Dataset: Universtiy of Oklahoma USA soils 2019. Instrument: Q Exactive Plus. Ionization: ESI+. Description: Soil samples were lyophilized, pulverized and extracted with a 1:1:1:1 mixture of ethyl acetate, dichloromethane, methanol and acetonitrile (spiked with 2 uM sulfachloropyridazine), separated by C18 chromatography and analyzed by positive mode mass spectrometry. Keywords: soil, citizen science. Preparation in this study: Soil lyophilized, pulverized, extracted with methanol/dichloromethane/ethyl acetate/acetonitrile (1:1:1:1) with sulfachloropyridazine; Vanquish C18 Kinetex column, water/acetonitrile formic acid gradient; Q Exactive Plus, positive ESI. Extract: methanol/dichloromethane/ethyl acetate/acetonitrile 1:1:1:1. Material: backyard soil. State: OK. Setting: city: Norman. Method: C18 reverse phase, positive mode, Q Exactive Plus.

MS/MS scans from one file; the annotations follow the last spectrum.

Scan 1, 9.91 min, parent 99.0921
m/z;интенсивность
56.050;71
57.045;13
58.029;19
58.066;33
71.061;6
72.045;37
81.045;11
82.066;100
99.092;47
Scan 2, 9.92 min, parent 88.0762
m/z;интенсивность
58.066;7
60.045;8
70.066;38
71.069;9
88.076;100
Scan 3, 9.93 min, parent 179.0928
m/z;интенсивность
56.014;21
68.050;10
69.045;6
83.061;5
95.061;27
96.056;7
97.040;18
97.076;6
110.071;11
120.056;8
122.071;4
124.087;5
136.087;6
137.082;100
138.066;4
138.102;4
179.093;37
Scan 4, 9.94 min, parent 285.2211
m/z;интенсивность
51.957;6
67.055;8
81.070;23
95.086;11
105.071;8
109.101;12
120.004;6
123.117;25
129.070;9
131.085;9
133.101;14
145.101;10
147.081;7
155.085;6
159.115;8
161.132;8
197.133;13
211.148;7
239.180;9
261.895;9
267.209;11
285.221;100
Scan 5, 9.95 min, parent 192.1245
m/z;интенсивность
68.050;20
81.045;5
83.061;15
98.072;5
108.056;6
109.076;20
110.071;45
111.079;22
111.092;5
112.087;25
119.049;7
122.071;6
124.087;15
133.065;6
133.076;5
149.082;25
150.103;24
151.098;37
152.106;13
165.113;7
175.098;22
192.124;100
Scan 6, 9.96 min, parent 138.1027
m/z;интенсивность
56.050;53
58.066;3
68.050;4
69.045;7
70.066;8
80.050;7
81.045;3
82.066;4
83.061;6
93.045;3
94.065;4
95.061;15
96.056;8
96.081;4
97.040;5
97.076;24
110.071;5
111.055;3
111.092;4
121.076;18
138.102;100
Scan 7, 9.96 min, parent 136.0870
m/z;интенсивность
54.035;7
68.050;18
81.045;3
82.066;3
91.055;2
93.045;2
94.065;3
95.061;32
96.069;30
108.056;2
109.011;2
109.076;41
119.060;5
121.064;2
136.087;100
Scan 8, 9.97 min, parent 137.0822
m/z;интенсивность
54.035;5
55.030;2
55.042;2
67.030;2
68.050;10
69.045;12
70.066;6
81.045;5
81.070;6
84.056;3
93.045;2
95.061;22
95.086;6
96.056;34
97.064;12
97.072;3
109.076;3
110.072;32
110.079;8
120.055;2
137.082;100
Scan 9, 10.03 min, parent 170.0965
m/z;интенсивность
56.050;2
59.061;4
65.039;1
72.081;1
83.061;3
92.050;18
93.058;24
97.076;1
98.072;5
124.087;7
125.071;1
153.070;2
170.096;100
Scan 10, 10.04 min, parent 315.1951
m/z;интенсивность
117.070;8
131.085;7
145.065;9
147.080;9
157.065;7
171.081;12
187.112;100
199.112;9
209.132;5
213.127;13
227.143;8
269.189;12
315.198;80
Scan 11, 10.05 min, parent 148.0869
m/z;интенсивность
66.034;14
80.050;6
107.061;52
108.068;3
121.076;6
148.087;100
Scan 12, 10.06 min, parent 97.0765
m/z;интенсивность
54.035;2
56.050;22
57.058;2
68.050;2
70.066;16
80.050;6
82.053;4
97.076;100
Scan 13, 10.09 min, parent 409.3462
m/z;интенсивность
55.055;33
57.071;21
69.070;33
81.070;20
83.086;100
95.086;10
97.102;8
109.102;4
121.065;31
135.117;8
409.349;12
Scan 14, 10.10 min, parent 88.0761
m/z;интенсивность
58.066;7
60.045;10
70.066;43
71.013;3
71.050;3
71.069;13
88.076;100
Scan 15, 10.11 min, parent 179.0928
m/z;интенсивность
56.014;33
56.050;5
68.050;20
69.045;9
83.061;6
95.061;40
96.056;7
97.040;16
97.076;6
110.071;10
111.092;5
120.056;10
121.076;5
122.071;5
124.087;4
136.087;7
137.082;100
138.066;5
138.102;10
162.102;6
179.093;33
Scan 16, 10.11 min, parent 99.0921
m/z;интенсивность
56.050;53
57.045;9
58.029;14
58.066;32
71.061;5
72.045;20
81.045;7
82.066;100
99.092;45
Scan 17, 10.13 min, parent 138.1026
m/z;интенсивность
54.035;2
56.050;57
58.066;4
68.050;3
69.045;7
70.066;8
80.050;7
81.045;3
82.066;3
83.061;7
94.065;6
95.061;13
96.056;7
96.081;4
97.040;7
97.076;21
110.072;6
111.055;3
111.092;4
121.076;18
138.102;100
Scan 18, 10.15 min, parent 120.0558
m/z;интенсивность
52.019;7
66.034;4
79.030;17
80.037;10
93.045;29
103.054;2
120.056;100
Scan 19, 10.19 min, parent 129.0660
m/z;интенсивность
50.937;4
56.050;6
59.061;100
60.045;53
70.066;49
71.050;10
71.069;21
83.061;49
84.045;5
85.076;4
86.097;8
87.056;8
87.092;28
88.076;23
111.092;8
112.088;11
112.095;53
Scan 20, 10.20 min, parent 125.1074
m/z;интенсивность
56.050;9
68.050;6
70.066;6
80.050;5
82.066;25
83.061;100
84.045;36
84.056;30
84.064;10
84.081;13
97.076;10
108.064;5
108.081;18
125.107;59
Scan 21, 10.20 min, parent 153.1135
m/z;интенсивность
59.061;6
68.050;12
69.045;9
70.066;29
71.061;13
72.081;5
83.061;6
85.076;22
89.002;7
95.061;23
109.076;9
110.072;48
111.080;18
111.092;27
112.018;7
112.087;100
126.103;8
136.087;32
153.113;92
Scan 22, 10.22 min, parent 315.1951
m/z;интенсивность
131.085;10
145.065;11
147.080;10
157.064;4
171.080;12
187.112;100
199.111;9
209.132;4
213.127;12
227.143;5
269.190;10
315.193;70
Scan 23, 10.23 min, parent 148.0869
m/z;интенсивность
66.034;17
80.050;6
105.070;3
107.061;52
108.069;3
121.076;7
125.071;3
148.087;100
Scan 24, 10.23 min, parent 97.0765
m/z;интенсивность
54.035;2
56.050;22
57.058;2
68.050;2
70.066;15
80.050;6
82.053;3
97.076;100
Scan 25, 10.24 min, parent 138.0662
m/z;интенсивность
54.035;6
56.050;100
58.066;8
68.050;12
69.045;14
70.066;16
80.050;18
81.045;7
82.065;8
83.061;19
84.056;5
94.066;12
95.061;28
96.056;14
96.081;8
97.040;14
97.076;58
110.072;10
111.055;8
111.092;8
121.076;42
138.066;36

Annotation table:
1 (99.0921): Composition C5H11N2+; not identified further.
Assigned peaks: m/z 99.092 C5H11N2+ precursor; m/z 82.066 C5H8N+ loss of NH3; m/z 71.061 C3H7N2+ loss of C2H4; m/z 58.066 C3H8N+ loss of C2H3N; m/z 57.045 C2H5N2+ loss of C3H6; m/z 56.050 C3H6N+ loss of C2H5N
2 (88.0762): C4H10NO+; most likely C4H9NO as [M+H]+. No structure assigned. (p = 0.98).
Assigned peaks: m/z 88.076 C4H10NO+ precursor; m/z 70.066 C4H8N+ loss of H2O; m/z 60.045 C2H6NO+ loss of C2H4; m/z 58.066 C3H8N+ loss of CH2O
Chance of each structure for C4H9NO [M+H]+: 2-(1-Aziridinyl)ethanol, OCCN1CC1, p=9%; pyrrolidin-3-ol, OC1CCNC1, p=4%; not listed, p=87%
3 (179.0928): Composition C8H11N4O+; not identified further.
Assigned peaks: m/z 179.093 C8H11N4O+ precursor; m/z 138.066 C6H8N3O+ loss of C2H3N; m/z 137.082 C6H9N4+ loss of C2H2O; m/z 136.087 C7H10N3+ loss of HNCO; m/z 124.087 C6H10N3+ loss of C2HNO; m/z 122.071 C6H8N3+ loss of C2H3NO; m/z 120.056 C6H6N3+ loss of C2H5NO; m/z 110.071 C5H8N3+ loss of C3H3NO; m/z 97.076 C5H9N2+ loss of C3H2N2O; m/z 97.040 C4H5N2O+ loss of C4H6N2; m/z 96.056 C4H6N3+ loss of C4H5NO; m/z 95.061 C5H7N2+ loss of C3H4N2O; m/z 83.061 C4H7N2+ loss of C4H4N2O; m/z 69.045 C3H5N2+ loss of C5H6N2O; m/z 68.050 C4H6N+ loss of C4H5N3O; m/z 56.014 C2H2NO+ loss of C6H9N3
4 (285.2211): Composition C20H29O+; not identified further.
Assigned peaks: m/z 285.221 C20H29O+ precursor; m/z 239.180 C18H23+ loss of C2H6O; m/z 211.148 C16H19+ loss of C4H10O; m/z 197.133 C15H17+ loss of C5H12O; m/z 161.132 C12H17+ loss of C8H12O; m/z 155.085 C12H11+ loss of C8H18O; m/z 147.081 C10H11O+ loss of C10H18; m/z 145.101 C11H13+ loss of C9H16O; m/z 133.101 C10H13+ loss of C10H16O; m/z 131.085 C10H11+ loss of C10H18O; m/z 129.070 C10H9+ loss of C10H20O; m/z 123.117 C9H15+ loss of C11H14O; m/z 109.101 C8H13+ loss of C12H16O; m/z 105.071 C8H9+ loss of C12H20O; m/z 95.086 C7H11+ loss of C13H18O; m/z 81.070 C6H9+; m/z 67.055 C5H7+
5 (192.1245): Composition C9H14N5+; not identified further.
Assigned peaks: m/z 192.124 C9H14N5+ precursor; m/z 175.098 C9H11N4+ loss of NH3; m/z 165.113 C8H13N4+ loss of HCN; m/z 152.106 C7H12N4+•; m/z 151.098 C7H11N4+ loss of C2H3N; m/z 150.103 C8H12N3+ loss of CH2N2; m/z 149.082 C7H9N4+ loss of C2H5N; m/z 133.076 C8H9N2+ loss of CH5N3; m/z 124.087 C6H10N3+ loss of C3H4N2; m/z 122.071 C6H8N3+ loss of C3H6N2; m/z 112.087 C5H10N3+ loss of C4H4N2; m/z 111.092 C6H11N2+ loss of C3H3N3; m/z 110.071 C5H8N3+ loss of C4H6N2; m/z 109.076 C6H9N2+ loss of C3H5N3; m/z 108.056 C5H6N3+ loss of C4H8N2; m/z 98.072 C4H8N3+ loss of C5H6N2; m/z 83.061 C4H7N2+ loss of C5H7N3; m/z 81.045 C4H5N2+ loss of C5H9N3; m/z 68.050 C4H6N+ loss of C5H8N4
6 (138.1027): Composition C7H12N3+; not identified further. (p = 1.00).
Assigned peaks: m/z 138.102 C7H12N3+ precursor; m/z 121.076 C7H9N2+ loss of NH3; m/z 111.092 C6H11N2+ loss of HCN; m/z 110.071 C5H8N3+ loss of C2H4; m/z 97.076 C5H9N2+ loss of C2H3N; m/z 96.081 C6H10N+ loss of CH2N2; m/z 96.056 C4H6N3+ loss of C3H6; m/z 95.061 C5H7N2+ loss of C2H5N; m/z 94.065 C6H8N+ loss of CH4N2; m/z 93.045 C5H5N2+ loss of C2H7N; m/z 83.061 C4H7N2+ loss of C3H5N; m/z 82.066 C5H8N+ loss of C2H4N2; m/z 81.045 C4H5N2+ loss of C3H7N; m/z 80.050 C5H6N+ loss of C2H6N2; m/z 70.066 C4H8N+ loss of C3H4N2; m/z 69.045 C3H5N2+ loss of C4H7N; m/z 68.050 C4H6N+ loss of C3H6N2; m/z 58.066 C3H8N+ loss of C4H4N2; m/z 56.050 C3H6N+ loss of C4H6N2
7 (136.0870): Composition C7H10N3+; not identified further. (p = 1.00).
Assigned peaks: m/z 136.087 C7H10N3+ precursor; m/z 119.060 C7H7N2+ loss of NH3; m/z 109.076 C6H9N2+ loss of HCN; m/z 108.056 C5H6N3+ loss of C2H4; m/z 95.061 C5H7N2+ loss of C2H3N; m/z 94.065 C6H8N+ loss of CH2N2; m/z 93.045 C5H5N2+ loss of C2H5N; m/z 82.066 C5H8N+ loss of C2H2N2; m/z 81.045 C4H5N2+ loss of C3H5N; m/z 68.050 C4H6N+ loss of C3H4N2; m/z 54.035 C3H4N+ loss of C4H6N2
8 (137.0822): Composition C6H9N4+; not identified further.
Assigned peaks: m/z 137.082 C6H9N4+ precursor; m/z 120.055 C6H6N3+ loss of NH3; m/z 110.072 C5H8N3+ loss of HCN; m/z 96.056 C4H6N3+ loss of C2H3N; m/z 95.061 C5H7N2+ loss of CH2N2; m/z 93.045 C5H5N2+ loss of CH4N2; m/z 84.056 C3H6N3+ loss of C3H3N; m/z 81.045 C4H5N2+ loss of C2H4N2; m/z 70.066 C4H8N+ loss of C2HN3; m/z 69.045 C3H5N2+ loss of C3H4N2; m/z 68.050 C4H6N+ loss of C2H3N3; m/z 67.030 C3H3N2+ loss of C3H6N2; m/z 55.030 C2H3N2+ loss of C4H6N2; m/z 54.035 C3H4N+ loss of C3H5N3
9 (170.0965): Composition C12H12N+; not identified further. Class: Benzene and substituted derivatives.
Assigned peaks: m/z 170.096 C12H12N+ precursor; m/z 153.070 C12H9+ loss of NH3; m/z 93.058 C6H7N+•; m/z 92.050 C6H6N+ loss of C6H6; m/z 65.039 C5H5+ loss of C7H7N; m/z 56.050 C3H6N+ loss of C9H6
10 (315.1951): [M+H]+ of 1,4a-dimethyl-9-oxo-7-propan-2-yl-3,4,10,10a-tetrahydro-2H-phenanthrene-1-carboxylic acid (C20H26O3); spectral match. CC(C)c1ccc2c(c1)C(=O)CC1C(C)(C(=O)O)CCCC21C Isomers are not excluded.
Assigned peaks: m/z 315.198 C20H27O3+ precursor; m/z 269.189 C19H25O+ loss of CH2O2; m/z 227.143 C16H19O+ loss of C4H8O2; m/z 213.127 C15H17O+ loss of C5H10O2; m/z 209.132 C16H17+ loss of C4H10O3; m/z 199.112 C14H15O+ loss of C6H12O2; m/z 187.112 C13H15O+ loss of C7H12O2; m/z 171.081 C12H11O+ loss of C8H16O2; m/z 157.065 C11H9O+ loss of C9H18O2; m/z 147.080 C10H11O+ loss of C10H16O2; m/z 145.065 C10H9O+ loss of C10H18O2; m/z 131.085 C10H11+ loss of C10H16O3; m/z 117.070 C9H9+ loss of C11H18O3
11 (148.0869): Composition C8H10N3+; not identified further.
Assigned peaks: m/z 148.087 C8H10N3+ precursor; m/z 121.076 C7H9N2+ loss of HCN; m/z 107.061 C6H7N2+ loss of C2H3N; m/z 80.050 C5H6N+ loss of C3H4N2; m/z 66.034 C4H4N+ loss of C4H6N2
12 (97.0765): Composition C5H9N2+; not identified further.
Assigned peaks: m/z 97.076 C5H9N2+ precursor; m/z 80.050 C5H6N+ loss of NH3; m/z 70.066 C4H8N+ loss of HCN; m/z 68.050 C4H6N+ loss of CH3N; m/z 56.050 C3H6N+ loss of C2H3N; m/z 54.035 C3H4N+ loss of C2H5N
13 (409.3462): Composition C29H45O+; not identified further. Class: Steroids and steroid derivatives.
Assigned peaks: m/z 409.349 C29H45O+ precursor; m/z 135.117 C10H15+; m/z 121.065 C8H9O+; m/z 109.102 C8H13+; m/z 97.102 C7H13+; m/z 95.086 C7H11+; m/z 83.086 C6H11+; m/z 81.070 C6H9+; m/z 69.070 C5H9+; m/z 57.071 C4H9+; m/z 55.055 C4H7+
14 (88.0761): C4H10NO+; most likely C4H9NO as [M+H]+. No structure assigned.
Assigned peaks: m/z 88.076 C4H10NO+ precursor; m/z 71.050 C4H7O+ loss of NH3; m/z 70.066 C4H8N+ loss of H2O; m/z 60.045 C2H6NO+ loss of C2H4; m/z 58.066 C3H8N+ loss of CH2O
Chance of each structure for C4H9NO [M+H]+: 2-(1-Aziridinyl)ethanol, OCCN1CC1, p=9%; pyrrolidin-3-ol, OC1CCNC1, p=4%; not listed, p=87%
15 (179.0928): Composition C8H11N4O+; not identified further. (p = 0.98).
Assigned peaks: m/z 179.093 C8H11N4O+ precursor; m/z 138.066 C6H8N3O+ loss of C2H3N; m/z 137.082 C6H9N4+ loss of C2H2O; m/z 136.087 C7H10N3+ loss of HNCO; m/z 124.087 C6H10N3+ loss of C2HNO; m/z 122.071 C6H8N3+ loss of C2H3NO; m/z 121.076 C7H9N2+ loss of CH2N2O; m/z 120.056 C6H6N3+ loss of C2H5NO; m/z 111.092 C6H11N2+ loss of C2N2O; m/z 110.071 C5H8N3+ loss of C3H3NO; m/z 97.076 C5H9N2+ loss of C3H2N2O; m/z 97.040 C4H5N2O+ loss of C4H6N2; m/z 96.056 C4H6N3+ loss of C4H5NO; m/z 95.061 C5H7N2+ loss of C3H4N2O; m/z 83.061 C4H7N2+ loss of C4H4N2O; m/z 69.045 C3H5N2+ loss of C5H6N2O; m/z 68.050 C4H6N+ loss of C4H5N3O; m/z 56.050 C3H6N+ loss of C5H5N3O; m/z 56.014 C2H2NO+ loss of C6H9N3
16 (99.0921): Composition C5H11N2+; not identified further.
Assigned peaks: m/z 99.092 C5H11N2+ precursor; m/z 82.066 C5H8N+ loss of NH3; m/z 71.061 C3H7N2+ loss of C2H4; m/z 58.066 C3H8N+ loss of C2H3N; m/z 57.045 C2H5N2+ loss of C3H6; m/z 56.050 C3H6N+ loss of C2H5N
17 (138.1026): Composition C7H12N3+; not identified further.
Assigned peaks: m/z 138.102 C7H12N3+ precursor; m/z 121.076 C7H9N2+ loss of NH3; m/z 111.092 C6H11N2+ loss of HCN; m/z 110.072 C5H8N3+ loss of C2H4; m/z 97.076 C5H9N2+ loss of C2H3N; m/z 96.081 C6H10N+ loss of CH2N2; m/z 96.056 C4H6N3+ loss of C3H6; m/z 95.061 C5H7N2+ loss of C2H5N; m/z 94.065 C6H8N+ loss of CH4N2; m/z 83.061 C4H7N2+ loss of C3H5N; m/z 82.066 C5H8N+ loss of C2H4N2; m/z 81.045 C4H5N2+ loss of C3H7N; m/z 80.050 C5H6N+ loss of C2H6N2; m/z 70.066 C4H8N+ loss of C3H4N2; m/z 69.045 C3H5N2+ loss of C4H7N; m/z 68.050 C4H6N+ loss of C3H6N2; m/z 58.066 C3H8N+ loss of C4H4N2; m/z 56.050 C3H6N+ loss of C4H6N2; m/z 54.035 C3H4N+ loss of C4H8N2
18 (120.0558): Composition C6H6N3+; not identified further.
Assigned peaks: m/z 120.056 C6H6N3+ precursor; m/z 93.045 C5H5N2+ loss of HCN; m/z 80.037 C4H4N2+•; m/z 79.030 C4H3N2+ loss of C2H3N; m/z 66.034 C4H4N+ loss of C2H2N2; m/z 52.019 C3H2N+ loss of C3H4N2
19 (129.0660): Composition C5H9N2O2+; not identified further. (p = 0.99).
Assigned peaks: m/z 87.056 C3H7N2O+ loss of C2H2O; m/z 85.076 C4H9N2+ loss of CO2; m/z 84.045 C4H6NO+ loss of CH3NO; m/z 83.061 C4H7N2+ loss of CH2O2; m/z 71.050 C4H7O+ loss of CH2N2O; m/z 70.066 C4H8N+ loss of CHNO2; m/z 60.045 C2H6NO+ loss of C3H3NO; m/z 59.061 C2H7N2+ loss of C3H2O2; m/z 56.050 C3H6N+ loss of C2H3NO2
20 (125.1074): Composition C7H13N2+; not identified further. (p = 0.98).
Assigned peaks: m/z 125.107 C7H13N2+ precursor; m/z 108.081 C7H10N+ loss of NH3; m/z 97.076 C5H9N2+ loss of C2H4; m/z 84.081 C5H10N+ loss of C2H3N; m/z 83.061 C4H7N2+ loss of C3H6; m/z 82.066 C5H8N+ loss of C2H5N; m/z 80.050 C5H6N+ loss of C2H7N; m/z 70.066 C4H8N+ loss of C3H5N; m/z 68.050 C4H6N+ loss of C3H7N; m/z 56.050 C3H6N+ loss of C4H7N
21 (153.1135): Composition C7H13N4+; not identified further.
Assigned peaks: m/z 153.113 C7H13N4+ precursor; m/z 136.087 C7H10N3+ loss of NH3; m/z 126.103 C6H12N3+ loss of HCN; m/z 112.087 C5H10N3+ loss of C2H3N; m/z 111.092 C6H11N2+ loss of CH2N2; m/z 110.072 C5H8N3+ loss of C2H5N; m/z 109.076 C6H9N2+ loss of CH4N2; m/z 95.061 C5H7N2+ loss of C2H6N2; m/z 85.076 C4H9N2+ loss of C3H4N2; m/z 83.061 C4H7N2+ loss of C3H6N2; m/z 72.081 C4H10N+ loss of C3H3N3; m/z 71.061 C3H7N2+ loss of C4H6N2; m/z 70.066 C4H8N+ loss of C3H5N3; m/z 69.045 C3H5N2+ loss of C4H8N2; m/z 68.050 C4H6N+ loss of C3H7N3; m/z 59.061 C2H7N2+ loss of C5H6N2
22 (315.1951): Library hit: 1,4a-dimethyl-9-oxo-7-propan-2-yl-3,4,10,10a-tetrahydro-2H-phenanthrene-1-carboxylic acid; C20H26O3; [M+H]+; CC(C)c1ccc2c(c1)C(=O)CC1C(C)(C(=O)O)CCCC21C.
Assigned peaks: m/z 315.193 C20H27O3+ precursor; m/z 269.190 C19H25O+ loss of CH2O2; m/z 227.143 C16H19O+ loss of C4H8O2; m/z 213.127 C15H17O+ loss of C5H10O2; m/z 199.111 C14H15O+ loss of C6H12O2; m/z 187.112 C13H15O+ loss of C7H12O2; m/z 171.080 C12H11O+ loss of C8H16O2; m/z 157.064 C11H9O+ loss of C9H18O2; m/z 147.080 C10H11O+ loss of C10H16O2; m/z 145.065 C10H9O+ loss of C10H18O2; m/z 131.085 C10H11+ loss of C10H16O3
23 (148.0869): Composition C8H10N3+; not identified further. (p = 1.00).
Assigned peaks: m/z 148.087 C8H10N3+ precursor; m/z 121.076 C7H9N2+ loss of HCN; m/z 107.061 C6H7N2+ loss of C2H3N; m/z 80.050 C5H6N+ loss of C3H4N2; m/z 66.034 C4H4N+ loss of C4H6N2
24 (97.0765): Composition C5H9N2+; not identified further.
Assigned peaks: m/z 97.076 C5H9N2+ precursor; m/z 80.050 C5H6N+ loss of NH3; m/z 70.066 C4H8N+ loss of HCN; m/z 68.050 C4H6N+ loss of CH3N; m/z 56.050 C3H6N+ loss of C2H3N; m/z 54.035 C3H4N+ loss of C2H5N
25 (138.0662): Composition C6H8N3O+; not identified further. (p = 1.00).
Assigned peaks: m/z 138.066 C6H8N3O+ precursor; m/z 111.055 C5H7N2O+ loss of HCN; m/z 110.072 C5H8N3+ loss of CO; m/z 97.040 C4H5N2O+ loss of C2H3N; m/z 96.056 C4H6N3+ loss of C2H2O; m/z 95.061 C5H7N2+ loss of HNCO; m/z 84.056 C3H6N3+ loss of C3H2O; m/z 83.061 C4H7N2+ loss of C2HNO; m/z 82.065 C5H8N+ loss of CN2O; m/z 81.045 C4H5N2+ loss of C2H3NO; m/z 80.050 C5H6N+ loss of CH2N2O; m/z 70.066 C4H8N+ loss of C2N2O; m/z 69.045 C3H5N2+ loss of C3H3NO; m/z 68.050 C4H6N+ loss of C2H2N2O; m/z 56.050 C3H6N+ loss of C3H2N2O; m/z 54.035 C3H4N+ loss of C3H4N2O
